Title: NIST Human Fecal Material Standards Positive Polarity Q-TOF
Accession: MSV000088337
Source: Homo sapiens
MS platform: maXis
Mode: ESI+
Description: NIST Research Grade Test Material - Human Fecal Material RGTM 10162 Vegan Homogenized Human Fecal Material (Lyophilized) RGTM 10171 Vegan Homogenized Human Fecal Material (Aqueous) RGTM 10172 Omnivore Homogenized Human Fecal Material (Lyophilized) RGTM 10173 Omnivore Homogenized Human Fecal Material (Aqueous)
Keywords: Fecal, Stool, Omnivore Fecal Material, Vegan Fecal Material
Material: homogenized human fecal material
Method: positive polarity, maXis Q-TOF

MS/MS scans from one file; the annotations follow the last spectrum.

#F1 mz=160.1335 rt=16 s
{60.080, 8} = C3H10N+
{83.048, 26} = C5H7O+ (C3H11NO lost)
{84.043, 2}
{86.993, 3}
{101.059, 78} = C5H9O2+ (C3H9N lost)
{121.035, 3}
{130.951, 2}
{133.034, 3}
{138.962, 3}
{148.958, 4}
{156.974, 5}
{158.117, 3}
{160.134, 100} = C8H18NO2+ precursor
#F2 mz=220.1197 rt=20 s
{119.035, 9} = C5H3N4+
{121.051, 4}
{136.062, 11} = C5H6N5+ (C5H8O lost)
{148.062, 100} = C6H6N5+ (C4H8O lost)
{149.064, 7}
{160.062, 12} = C7H6N5+ (C3H8O lost)
{162.078, 5}
{185.083, 3}
{189.002, 2}
{202.109, 6} = C10H12N5+ (H2O lost)
{220.120, 28} = C10H14N5O+ precursor
#F3 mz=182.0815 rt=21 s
{91.054, 100} = C7H7+ (C2H5NO3 lost)
{92.057, 9}
{94.066, 4}
{95.049, 40} = C6H7O+ (C3H5NO2 lost)
{96.048, 4}
{103.053, 9}
{107.048, 20} = C7H7O+ (C2H5NO2 lost)
{108.046, 4}
{109.075, 5}
{118.065, 9} = C8H8N+ (CH2O2 + H2O lost)
{119.048, 61} = C8H7O+ (CH5NO2 lost)
{120.080, 4}
{121.068, 4}
{121.088, 15}
{122.060, 5}
{123.044, 53} = C7H7O2+ (C2H5NO lost)
{124.046, 4}
{134.065, 4}
{136.076, 73} = C8H10NO+ (CH2O2 lost)
{137.075, 5}
{138.963, 8}
{147.045, 9}
{148.039, 9}
{150.056, 6}
{156.975, 4}
{174.985, 4}
{180.103, 12}
{182.083, 4}
#F4 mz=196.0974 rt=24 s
{84.079, 30}
{86.097, 5}
{94.063, 11}
{96.044, 100} = C5H6NO+
{96.082, 6}
{107.072, 15} = C7H9N+•
{108.045, 6} = C6H6NO+ (C4H8O2 lost)
{110.070, 7}
{110.095, 10} = C7H12N+ (C3H2O3 lost)
{122.062, 8}
{123.069, 10}
{123.090, 9}
{124.041, 8}
{134.058, 8}
{135.091, 11}
{136.075, 9} = C8H10NO+ (C2H4O2 lost)
{137.085, 5}
{148.076, 21} = C9H10NO+ (CH4O2 lost)
{150.055, 11} = C8H8NO2+ (C2H6O lost)
{150.092, 15}
{152.075, 6}
{155.016, 11}
{165.014, 9}
{173.031, 6}
{178.084, 6}
{191.041, 20}
{194.119, 11}
{196.098, 19} = C10H14NO3+ precursor
#F5 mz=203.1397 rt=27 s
{70.064, 10}
{72.079, 8}
{84.044, 19} = C4H6NO+
{84.081, 51} = C5H10N+
{85.064, 6} = C5H9O+
{86.096, 100} = C5H12N+
{92.052, 8}
{98.061, 6} = C5H8NO+
{102.091, 38} = C5H12NO+
{107.073, 24} = C7H9N+•
{110.072, 8}
{110.096, 8} = C7H12N+ (C2H7NO3 lost)
{112.075, 8} = C6H10NO+ (C3H9NO2 lost)
{114.060, 10}
{126.035, 6}
{130.064, 6}
{130.086, 6} = C6H12NO2+ (C3H7NO lost)
{132.081, 12} = C9H10N+ (H9NO3 lost)
{132.102, 15} = C6H14NO2+ (C3H5NO lost)
{134.059, 6}
{138.056, 8}
{144.079, 17}
{156.977, 8}
{158.096, 15}
{176.107, 8}
{184.097, 8}
{186.090, 9}
{187.098, 10}
#F6 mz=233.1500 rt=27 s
{70.065, 12} = C4H8N+
{72.081, 8} = C4H10N+
{74.059, 30} = C3H8NO+
{75.063, 5}
{84.080, 24} = C5H10N+
{86.096, 100} = C5H12N+
{95.055, 6}
{100.075, 20} = C5H10NO+
{110.072, 12}
{116.069, 8}
{120.080, 15}
{127.089, 9}
{129.102, 10} = C6H13N2O+
{130.086, 6} = C6H12NO2+
{132.102, 35} = C6H14NO2+
{134.098, 5}
{137.046, 13}
{142.086, 5} = C7H12NO2+ (C3H9NO2 lost)
{142.120, 6}
{144.064, 4}
{144.078, 5}
{152.070, 11} = C8H10NO2+ (C2H11NO2 lost)
{172.075, 5}
{172.099, 5}
{174.097, 5}
{187.144, 7} = C9H19N2O2+ (CH2O2 lost)
{188.072, 6}
{188.108, 5}
#F7 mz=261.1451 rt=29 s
{81.043, 4}
{83.060, 23} = C4H7N2+
{84.044, 100} = C4H6NO+
{84.080, 21}
{85.028, 4} = C4H5O2+
{85.047, 5}
{86.096, 73} = C5H12N+
{100.020, 4}
{102.055, 14} = C4H8NO2+
{110.070, 7}
{120.080, 22}
{122.070, 25}
{129.066, 13} = C5H9N2O2+
{129.102, 4}
{130.086, 9} = C6H12NO2+
{132.102, 26} = C6H14NO2+
{136.073, 4}
{144.048, 10}
{146.094, 4}
{147.078, 4}
{166.088, 4}
{169.134, 4}
{196.145, 10}
{197.129, 35} = C10H17N2O2+ (CH2O2 + H2O lost)
{198.131, 4}
{214.143, 5}
{242.151, 12}
{243.139, 4}
#F8 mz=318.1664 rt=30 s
{72.080, 14}
{84.044, 17} = C4H6NO+
{84.080, 13} = C5H10N+
{86.096, 100} = C5H12N+
{102.054, 21} = C4H8NO2+
{110.070, 14} = C5H8N3+
{116.070, 17} = C5H10NO2+
{120.080, 24}
{128.107, 13} = C7H14NO+
{129.101, 15} = C6H13N2O+
{130.050, 12} = C5H8NO3+
{132.103, 15}
{136.076, 12} = C8H10NO+
{137.046, 8}
{141.101, 12} = C7H13N2O+
{143.118, 46} = C7H15N2O+
{148.061, 9} = C5H10NO4+
{155.118, 9} = C8H15N2O+
{157.133, 18} = C8H17N2O+
{166.083, 10}
{171.149, 8} = C9H19N2O+
{173.091, 8} = C7H13N2O3+
{173.129, 49} = C8H17N2O2+
{183.113, 9} = C9H15N2O2+
{196.144, 9} = C10H18N3O+
{197.129, 11} = C10H17N2O2+
{200.139, 10} = C9H18N3O2+
{201.125, 19} = C12H15N3+•
#F9 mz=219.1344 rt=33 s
{72.080, 75} = C4H10N+
{74.057, 9}
{83.049, 7} = C5H7O+
{84.080, 18} = C5H10N+
{86.096, 100} = C5H12N+
{95.052, 10}
{98.022, 21}
{107.052, 7}
{110.070, 10}
{119.034, 16} = C4H7O4+
{121.087, 7}
{124.076, 23} = C7H10NO+ (C2H9NO3 lost)
{128.107, 9} = C7H14NO+ (C2H5NO3 lost)
{130.065, 7} = C9H8N+ (H11NO4 lost)
{132.103, 28}
{134.061, 19} = C8H8NO+ (CH11NO3 lost)
{136.062, 17} = C7H8N2O+•
{142.086, 11} = C7H12NO2+ (C2H7NO2 lost)
{144.082, 8}
{146.083, 7}
{148.062, 87}
{160.065, 10}
{161.067, 7}
{162.080, 10}
{173.127, 11} = C8H17N2O2+ (CH2O2 lost)
{184.097, 8} = C9H14NO3+ (H2O + NH3 lost)
{202.111, 11}
{217.096, 7}
#F10 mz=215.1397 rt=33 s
{70.064, 21} = C4H8N+
{72.080, 100} = C4H10N+
{73.082, 6}
{82.064, 7} = C5H8N+
{84.080, 27} = C5H10N+
{86.095, 19} = C5H12N+
{95.051, 7}
{108.078, 6}
{110.070, 14}
{114.037, 6}
{114.060, 9}
{116.071, 89} = C5H10NO2+ (C5H9NO lost)
{117.074, 6}
{118.086, 6} = C5H12NO2+ (C5H7NO lost)
{120.078, 7}
{121.074, 9}
{122.081, 8} = C4H12NO3+ (C6H7N lost)
{126.091, 7} = C7H12NO+ (C3H7NO2 lost)
{127.087, 6} = C6H11N2O+ (C4H8O2 lost)
{129.100, 8}
{134.082, 8} = C5H12NO3+ (C5H7N lost)
{138.054, 6} = C7H8NO2+ (C3H11NO lost)
{144.072, 7}
{156.066, 6} = C7H10NO3+ (C3H9N lost)
{159.090, 6}
{168.064, 7}
{169.076, 6}
{170.079, 18}
#F11 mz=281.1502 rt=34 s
{70.064, 5} = C4H8N+
{72.079, 4}
{84.043, 4}
{84.080, 5}
{91.053, 22} = C7H7+
{92.056, 3}
{110.071, 7}
{116.071, 9} = C5H10NO2+
{118.066, 3}
{119.049, 20} = C8H7O+
{120.053, 3}
{120.080, 14}
{121.081, 4}
{123.044, 4}
{123.078, 12}
{129.104, 4}
{136.076, 100} = C8H10NO+
{137.078, 7}
{141.101, 3}
{147.110, 3}
{164.086, 3}
{165.056, 3}
{172.077, 3}
{175.092, 3}
{182.087, 3}
{200.069, 3}
{263.141, 2}
{281.154, 4}
#F12 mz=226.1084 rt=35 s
{70.064, 8} = C4H8N+
{84.079, 9}
{86.096, 14} = C5H12N+
{101.058, 5}
{110.063, 7}
{116.072, 8}
{120.080, 12}
{121.028, 30} = C7H5O2+
{121.082, 6}
{123.046, 6}
{126.055, 100} = C6H8NO2+
{127.038, 21} = C6H7O3+ (C5H9NO lost)
{128.069, 4}
{132.079, 5}
{135.090, 4}
{136.079, 6}
{150.052, 6}
{152.070, 6} = C8H10NO2+ (C3H6O2 lost)
{162.054, 4} = C9H8NO2+ (C2H8O2 lost)
{164.071, 9} = C9H10NO2+ (C2H6O2 lost)
{165.055, 31} = C9H9O3+ (C2H7NO lost)
{166.051, 5}
{166.083, 5}
{178.087, 6} = C10H12NO2+ (CH4O2 lost)
{180.106, 5}
{181.101, 6}
{208.096, 11} = C11H14NO3+ (H2O lost)
{226.108, 41} = C11H16NO4+ precursor
#F13 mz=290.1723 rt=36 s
{70.064, 11}
{72.080, 16} = C4H10N+
{84.044, 9} = C4H6NO+
{84.080, 26} = C5H10N+
{86.095, 99} = C5H12N+
{98.095, 37}
{100.076, 9} = C5H10NO+
{101.061, 12} = C5H9O2+
{110.069, 12}
{120.080, 15}
{123.047, 8}
{126.091, 76} = C7H12NO+
{127.093, 11}
{129.101, 23} = C6H13N2O+
{132.079, 15}
{132.103, 11} = C6H14NO2+
{136.076, 9} = C8H10NO+
{137.059, 8} = C8H9O2+
{143.117, 27} = C7H15N2O+
{144.103, 100} = C7H14NO2+
{145.104, 12}
{159.091, 17} = C10H11N2+
{173.129, 46} = C8H17N2O2+
{175.118, 19}
{214.087, 16}
{247.147, 8}
{270.073, 8}
{288.122, 12}
#F14 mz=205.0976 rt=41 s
{86.097, 5}
{91.054, 9} = C7H7+
{103.054, 3}
{115.054, 22} = C9H7+ (C2H6N2O2 lost)
{116.057, 2}
{117.058, 17} = C8H7N+•
{118.065, 100} = C8H8N+ (piece *c1c[nH]c2ccccc12)
{119.068, 9}
{130.065, 21} = C9H8N+ indolylmethyl (quinolinium)
{131.070, 3}
{132.081, 29} = C9H10N+ (piece *Cc1c[nH]c2ccccc12)
{142.065, 28} = C10H8N+ (CH5NO2 lost)
{143.073, 54} = C10H9N+•
{144.044, 5}
{144.080, 46} = C10H10N+ (CH3NO2 lost)
{145.084, 4}
{146.060, 89} = C9H8NO+ (C2H5NO lost)
{147.064, 6}
{155.059, 4}
{159.092, 17} = C10H11N2+ tryptophan immonium
{160.076, 2}
{162.055, 4}
{170.061, 20} = C11H8NO+ (H2O + NH3 lost)
{188.071, 13} = C11H10NO2+ (NH3 lost)
#F15 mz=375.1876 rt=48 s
{84.043, 28}
{84.080, 38} = C5H10N+
{86.096, 100} = C5H12N+
{88.039, 18} = C3H6NO2+
{102.055, 60} = C4H8NO2+
{110.069, 19}
{120.081, 33}
{129.103, 24} = C6H13N2O+
{132.101, 37} = C6H14NO2+
{136.039, 27} = C7H6NO2+
{139.051, 18}
{157.062, 34}
{159.092, 29} = C10H11N2+
{166.086, 18} = C9H12NO2+
{171.076, 24} = C7H11N2O3+
{181.061, 68} = C8H9N2O3+
{183.115, 25}
{188.072, 22}
{197.127, 23} = C10H17N2O2+
{199.072, 40} = C11H9N3O+•
{201.123, 20} = C9H17N2O3+
{209.055, 22}
{216.100, 30}
{226.083, 19}
{231.174, 19} = C14H21N3+•
{277.120, 27}
{281.116, 20}
{375.188, 17} = C15H27N4O7+ precursor
#F16 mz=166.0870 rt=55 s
{79.053, 3} = C6H7+ (piece *c1ccccc1)
{91.054, 9} = C7H7+ benzyl/tropylium
{93.070, 10} = C7H9+ (piece *Cc1ccccc1)
{94.028, 4}
{103.054, 73} = C8H7+ (CH5NO2 lost)
{104.057, 10}
{105.045, 4}
{107.052, 4}
{110.035, 4}
{120.080, 100}
{121.083, 4}
{124.087, 4}
{152.063, 4}
#F17 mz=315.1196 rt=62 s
{70.064, 17} = C4H8N+
{72.080, 22} = C4H10N+
{84.079, 30}
{86.096, 21} = C5H12N+
{110.071, 59}
{116.071, 26} = C5H10NO2+
{135.057, 16}
{136.074, 18}
{146.059, 17}
{147.056, 18} = C8H7N2O+
{149.069, 22}
{151.087, 18} = C8H11N2O+
{159.057, 18}
{161.072, 22}
{162.077, 17} = C6H12NO4+
{165.065, 19} = C8H9N2O2+
{171.152, 18}
{173.068, 21}
{175.087, 20} = C10H11N2O+
{191.083, 25}
{196.085, 21} = C9H12N2O3+•
{207.078, 19}
{211.070, 38} = C9H11N2O4+
{219.078, 48} = C11H11N2O3+ (C2H8O4 lost)
{220.082, 17}
{239.105, 17}
{265.082, 100} = C12H13N2O5+ (CH6O2 lost)
{266.090, 16} = C12H14N2O5+•
#F18 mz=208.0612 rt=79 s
{91.053, 2}
{116.049, 16} = C8H6N+ (C2H4O4 lost)
{119.068, 3}
{123.043, 2}
{134.060, 17} = C8H8NO+ (C2H2O3 lost)
{144.044, 32} = C9H6NO+ (CH2O2 + H2O lost)
{145.048, 3}
{148.039, 11} = C8H6NO2+ (C2H4O2 lost)
{162.055, 100} = C9H8NO2+ (CH2O2 lost)
{163.059, 9}
#F19 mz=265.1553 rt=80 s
{72.080, 2}
{84.080, 2}
{86.095, 7} = C5H12N+
{103.054, 12} = C8H7+
{104.052, 4}
{110.071, 4}
{120.081, 100}
{121.084, 5}
{122.070, 17}
{123.079, 3}
{133.032, 2}
{144.047, 11}
{144.082, 2}
{265.154, 3} = C14H21N2O3+ precursor
#F20 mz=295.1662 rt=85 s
{84.044, 3}
{84.079, 2}
{86.095, 5}
{91.054, 17} = C7H7+
{103.053, 2}
{107.049, 3}
{110.072, 4}
{118.062, 2}
{119.049, 16} = C8H7O+
{120.081, 14}
{121.083, 2}
{129.102, 3}
{130.086, 2}
{136.075, 100} = C8H10NO+
{137.080, 8}
{166.087, 2}
{191.117, 4}
{197.127, 2}
{260.104, 3}
{295.168, 2} = C15H23N2O4+ precursor

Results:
F1 (160.1335): Composition C8H18NO2+; not identified further.
F2 (220.1197): Composition C10H14N5O+; not identified further. Likely class: Imidazopyrimidines.
F3 (182.0815): C9H11NO3, [M+H]+: Tyrosine or an isomer (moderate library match). NC(Cc1ccc(O)cc1)C(=O)O. Belongs to Carboxylic acids and derivatives.
F4 (196.0974): C10H14NO3+; most likely C10H13NO3 as [M+H]+. No structure assigned.
F5 (203.1397): Composition C9H19N2O3+; not identified further.
F6 (233.1500): C10H21N2O4+; most likely C10H20N2O4 as [M+H]+. No structure assigned. Likely class: Carboxylic acids and derivatives. Confidence 0.96.
F7 (261.1451): C11H21N2O5+; most likely C11H20N2O5 as [M+H]+. No structure assigned.
Chance of each structure for C11H20N2O5 [M+H]+: Glu-Leu, CC(C)CC(NC(=O)C(N)CCC(=O)O)C(=O)O 50% | glutamylisoleucine, CCC(C)C(NC(=O)C(N)CCC(=O)O)C(=O)O 4% | something else 46%
F8 (318.1664): C13H24N3O6+; most likely C13H23N3O6 as [M+H]+. No structure assigned. Confidence 0.97.
F9 (219.1344): C9H19N2O4+; most likely C9H18N2O4 as [M+H]+. No structure assigned. Likely class: Carboxylic acids and derivatives. Confidence 0.92.
Chance of each structure for C9H18N2O4 [M+H]+: Leu-Ser, CC(C)CC(N)C(=O)NC(CO)C(=O)O 6% | Serylleucine, CC(C)CC(NC(=O)C(N)CO)C(=O)O 5% | Ser-Ile, CCC(C)C(NC(=O)C(N)CO)C(=O)O 4% | something else 85%
F10 (215.1397): C10H19N2O3+; most likely C10H18N2O3 as [M+H]+. No structure assigned. Likely class: Carboxylic acids and derivatives. Confidence 0.92.
F11 (281.1502): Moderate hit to Tyrosyl-Valine, Oc1ccc(CC(N)C(=O)NC(C(=O)O)C(C)C)cc1; C14H20N2O4 as [M+H]+. The formula is firmer than the structure.
F12 (226.1084): C11H16NO4+; most likely C11H15NO4 as [M+H]+. No structure assigned.
F13 (290.1723): C12H24N3O5+; most likely C12H23N3O5 as [M+H]+. No structure assigned. Confidence 0.90.
F14 (205.0976): [M+H]+, C11H12N2O2, NC(Cc1c[nH]c2ccccc12)C(=O)O, Tryptophan [level 2]. (Organoheterocyclic compounds / Indoles and derivatives)
F15 (375.1876): C15H27N4O7+; most likely C15H26N4O7 as [M+H]+. No structure assigned. Confidence 0.91.
Chance of each structure for C15H26N4O7 [M+H]+: Glu-Asn-Leu, CC(C)CC(NC(=O)C(CC(N)=O)NC(=O)C(N)CCC(=O)O)C(=O)O 7% | Asn-Glu-Ile, CCC(C)C(NC(=O)C(CCC(=O)O)NC(=O)C(N)CC(N)=O)C(=O)O 7% | something else 86%
F16 (166.0870): C9H11NO2, seen as [M+H]+. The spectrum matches Phenylalanine, c1ccccc1CC(N)C(=O)O (MSI level 2). Class: Organic acids and derivatives / Carboxylic acids and derivatives.
F17 (315.1196): C13H19N2O7+; most likely C13H18N2O7 as [M+H]+. No structure assigned. Likely class: Carboxylic acids and derivatives.
F18 (208.0612): C10H10NO4+; most likely C10H9NO4 as [M+H]+. No structure assigned. Likely class: Indoles and derivatives.
Chance of each structure for C10H9NO4 [M+H]+: 2-(7-hydroxy-2-oxo-1,3-dihydroindol-3-yl)acetic acid, O=C(O)CC1C(=O)Nc2c(O)cccc21 14% | 2-(6-hydroxy-2-oxo-1,3-dihydroindol-3-yl)acetic acid, O=C(O)CC1C(=O)Nc2cc(O)ccc21 5% | 2-(5-hydroxy-2-oxo-1,3-dihydroindol-3-yl)acetic acid, O=C(O)CC1C(=O)Nc2ccc(O)cc21 (in silico) 3% | something else 78%
F19 (265.1553): C14H21N2O3+; most likely C14H20N2O3 as [M+H]+. No structure assigned. Likely class: Carboxylic acids and derivatives.
Chance of each structure for C14H20N2O3 [M+H]+: Phenylalanylvaline, CC(C)C(NC(=O)C(N)Cc1ccccc1)C(=O)O 17% | Valylphenylalanine, CC(C)C(N)C(=O)NC(Cc1ccccc1)C(=O)O 4% | something else 79%
F20 (295.1662): H-Tyr-Leu-OH, CC(C)CC(NC(=O)C(N)Cc1ccc(O)cc1)C(=O)O or a close isomer (C15H22N2O4, [M+H]+).
Chance of each structure for C15H22N2O4 [M+H]+: H-Tyr-Leu-OH, CC(C)CC(NC(=O)C(N)Cc1ccc(O)cc1)C(=O)O 39% | H-Tyr-Ile-OH, CCC(C)C(NC(=O)C(N)Cc1ccc(O)cc1)C(=O)O 9% | something else 52%
